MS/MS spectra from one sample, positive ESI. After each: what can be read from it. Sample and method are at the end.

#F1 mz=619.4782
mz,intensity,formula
619.4832,100,precursor
601.4681,4,C33H66N2O5P+ loss of H2O
586.5870,1,
499.3023,1,
339.2466,2,
184.0745,37,C5H15NO4P+
86.0998,2,
-> [M+H]+ of SM 28:1;O2, C33H67N2O6P (rule-based lipid annotation). Retention 3.6 min.

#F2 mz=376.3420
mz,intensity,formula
376.3411,11,precursor
359.3178,54,C21H43O4+ loss of NH3
359.2868,6,
341.3061,100,C21H41O3+ loss of H2O + NH3
285.2830,9,
267.2688,22,C18H35O+ loss of C3H11NO3
249.2560,5,
182.1863,3,
123.1158,4,
111.1183,2,
95.0841,4,
85.1031,3,
71.0870,4,
57.0746,6,
-> Composition C21H46NO4+; not identified further. This ion alone may not settle the call. Estimated probability 0.95. Retention 3.8 min.

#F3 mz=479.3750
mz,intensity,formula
479.3714,100,precursor
461.3583,14,
419.3549,34,C27H47O3+ loss of C2H4O2
391.3205,5,C25H43O3+ loss of C4H8O2
321.2411,4,C20H33O3+ loss of C9H18O2
314.9850,7,
293.2111,5,C18H29O3+ loss of C11H22O2
279.1957,4,C17H27O3+
195.0351,3,
177.0908,4,C11H13O2+
165.0904,5,C10H13O2+
153.0555,14,C8H9O3+
151.0752,4,C9H11O2+
125.0605,3,C7H9O2+
-> C29H51O5+; most likely C29H50O5 as [M+H]+. No structure assigned. Estimated probability 0.95. Retention 4.3 min.

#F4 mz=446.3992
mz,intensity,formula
446.4011,38,precursor
429.3514,2,
428.3909,100,C29H50NO+ loss of H2O
411.3544,3,
357.2477,2,
202.1230,4,
165.0924,5,C10H13O2+
164.1070,3,
-> Ion formula probably C29H52NO2+. Estimated probability 0.73. Retention 5.2 min.
Chance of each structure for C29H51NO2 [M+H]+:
10% Cc1c(C)c2c(c(C)c1NO)CCC(C)(CCCC(C)CCCC(C)CCCC(C)C)O2
4% Cc1c(N)c(C)c2c(c1CO)OC(C)(CCCC(C)CCCC(C)CCCC(C)C)CC2 (in silico)
86% other

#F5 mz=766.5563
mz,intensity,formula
766.5472,100,
758.5854,3,
758.5471,2,
757.5563,2,
756.5681,5,
726.5748,8,
725.5594,4,
708.5924,2,
703.5484,2,
625.5269,11,
583.4337,6,C30H64O8P+ loss of C10H17NO2
577.5204,45,C37H69O4+ loss of C3H12NO6P
185.0712,3,
184.0734,12,C5H15NO4P+
-> Level 4: C40H81NO10P+. Retention 5.9 min.

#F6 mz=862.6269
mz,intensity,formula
862.6194,100,precursor
844.6119,92,C46H86NO12+ loss of H2O
804.5546,14,C42H78NO13+ loss of C4H10
802.5466,10,C43H78O13+•
682.5645,5,C40H76NO7+ loss of C6H12O6
538.5190,16,C34H68NO3+
520.5095,81,C34H66NO2+
502.4976,10,C34H64NO+
490.5007,2,
282.2774,3,
264.2684,23,C18H34N+
-> Level 4: C46H87NO13 | [M+H]+. Retention 5.9 min.

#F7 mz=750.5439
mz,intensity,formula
750.5444,100,precursor
732.5366,1,C43H75NO6P+ loss of H2O
609.5250,29,C41H69O3+ loss of C2H8NO4P
510.2969,2,C27H45NO6P+
484.2845,1,
390.2773,7,
387.2894,28,C25H39O3+
364.2612,10,C18H39NO4P+
361.2738,12,C23H37O3+
279.2675,1,
266.2842,1,
-> C43H77NO7P+; most likely C43H76NO7P as [M+H]+. No structure assigned. Estimated probability 0.99. Retention 6.8 min.

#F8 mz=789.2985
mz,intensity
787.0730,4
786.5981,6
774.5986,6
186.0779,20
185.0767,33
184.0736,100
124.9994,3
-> No confident match or formula. Retention 7.0 min.

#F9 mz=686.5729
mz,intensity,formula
669.5429,85,C43H73O5+ loss of NH3
651.5394,100,C43H71O4+ loss of H2O + NH3
431.0895,7,
389.3020,10,
387.2842,26,
365.3168,14,
339.2902,49,C21H39O3+
337.2694,4,
313.2532,12,C22H33O+
265.2609,5,
215.1785,5,C16H23+
203.1836,5,
199.1472,3,
159.1178,3,
-> C43H76NO5+; most likely C43H72O5 as [M+NH4]+. No structure assigned. Likely class: Glycerolipids. Estimated probability 0.98. Retention 7.8 min.

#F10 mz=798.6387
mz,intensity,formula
798.6345,100,precursor
787.6680,20,
780.6861,1,
769.6606,1,
750.5734,6,
739.5475,1,
657.5826,1,C43H77O4+ loss of C3H12NO3P
657.5630,2,
626.5966,3,
617.6019,1,
487.2852,1,C25H44O7P+
407.3181,3,C25H43O4+
392.2909,1,C20H43NO4P+
184.0739,18,C5H15NO4P+
-> Lipid: PC O-38:3 (C46H88NO7P, [M+H]+). Retention 7.8 min.

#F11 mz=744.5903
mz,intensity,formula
744.5807,100,
727.5679,17,C42H80O7P+ loss of NH3
727.5410,4,
709.5966,3,
645.4662,3,
603.5372,20,C39H71O4+ loss of C3H12NO3P
550.5621,5,
537.4505,2,
441.2914,4,
310.3163,2,
197.0800,17,C10H13O4+
184.0751,10,
121.0994,2,
109.1054,2,
-> [M+H]+ of PC O-34:2, C42H82NO7P (rule-based lipid annotation). Retention 9.0 min.

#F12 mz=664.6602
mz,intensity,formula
664.6614,21,precursor
646.6511,100,C43H84NO2+ loss of H2O
628.6383,12,C43H82NO+ loss of 2 H2O
616.6381,2,
296.2957,6,C19H38NO+
278.2850,43,C19H36N+
266.2840,4,C18H36N+
-> Composition C43H86NO3+; not identified further. Likely class: Sphingolipids. Estimated probability 1.00. Retention 9.1 min.

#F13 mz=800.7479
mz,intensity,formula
800.7498,31,precursor
782.7393,100,C52H96NO3+ loss of H2O
599.5074,2,
502.4980,20,C34H64NO+
264.2680,21,C18H34N+
184.0725,2,
-> C52H98NO4+; most likely C52H97NO4 as [M+H]+. No structure assigned. Estimated probability 0.91. Retention 9.5 min.
Chance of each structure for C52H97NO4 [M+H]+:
18% CCCCCC=CCC=CCCCCCCCC(=O)OCC(NC(=O)CCCCCCCCCCCCCCC)C(O)C=CCCCCCCCCCCCCC (in silico)
82% other

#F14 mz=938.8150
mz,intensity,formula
938.8200,100,precursor
921.7932,6,C60H105O6+ loss of NH3
920.8892,3,
905.7574,1,
856.7458,18,C54H98NO6+ loss of C6H10
665.5463,1,
651.5435,3,C39H73NO6+•
639.5328,4,C42H71O4+
634.6442,1,
625.5146,2,
617.5478,7,C40H73O4+
591.5367,14,C38H71O4+
313.2492,1,
80.0510,2,
-> Composition C60H108NO6+; not identified further. Likely class: Glycerolipids. Estimated probability 0.99. Retention 10.6 min.

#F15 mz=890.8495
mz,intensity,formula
890.8452,100,precursor
873.8331,6,
873.8011,4,
645.6179,3,
619.6039,15,
617.5841,33,C41H77O3+
605.5463,7,
603.5385,11,
593.5878,30,C39H77O3+
591.5728,97,
589.5558,13,
577.5358,4,
577.5123,4,
575.5085,4,
-> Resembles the [M+NH4]+ spectrum of TG 56:2 (m/z 932.8641); the precursor differs by -C2H2O. 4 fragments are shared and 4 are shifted. Ion C57H112NO5+, neutral C57H108O5. Treat the relationship as a lead only. Retention 11.3 min.

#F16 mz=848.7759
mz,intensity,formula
848.7697,100,precursor
831.7337,1,
723.3546,1,
603.5356,6,C39H71O4+
577.5187,21,C37H69O4+
576.5010,2,C36H66NO4+
575.5043,32,C37H67O4+
563.5036,1,
561.4800,1,
551.5032,10,C35H67O4+
549.4883,27,C35H65O4+
548.4714,1,
-> Ion formula probably C53H102NO6+. Retention 14.2 min.

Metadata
Organism: Homo sapiens
Study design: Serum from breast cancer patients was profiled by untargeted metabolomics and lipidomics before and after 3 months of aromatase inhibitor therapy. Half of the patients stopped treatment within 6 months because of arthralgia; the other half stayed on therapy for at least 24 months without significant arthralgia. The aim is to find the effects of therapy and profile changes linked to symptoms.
Run details: treatment: aromatase inhibitor therapy; method: positive mode; time: 3 months; material: serum; clinical group: no significant arthralgia, stayed on therapy
Study: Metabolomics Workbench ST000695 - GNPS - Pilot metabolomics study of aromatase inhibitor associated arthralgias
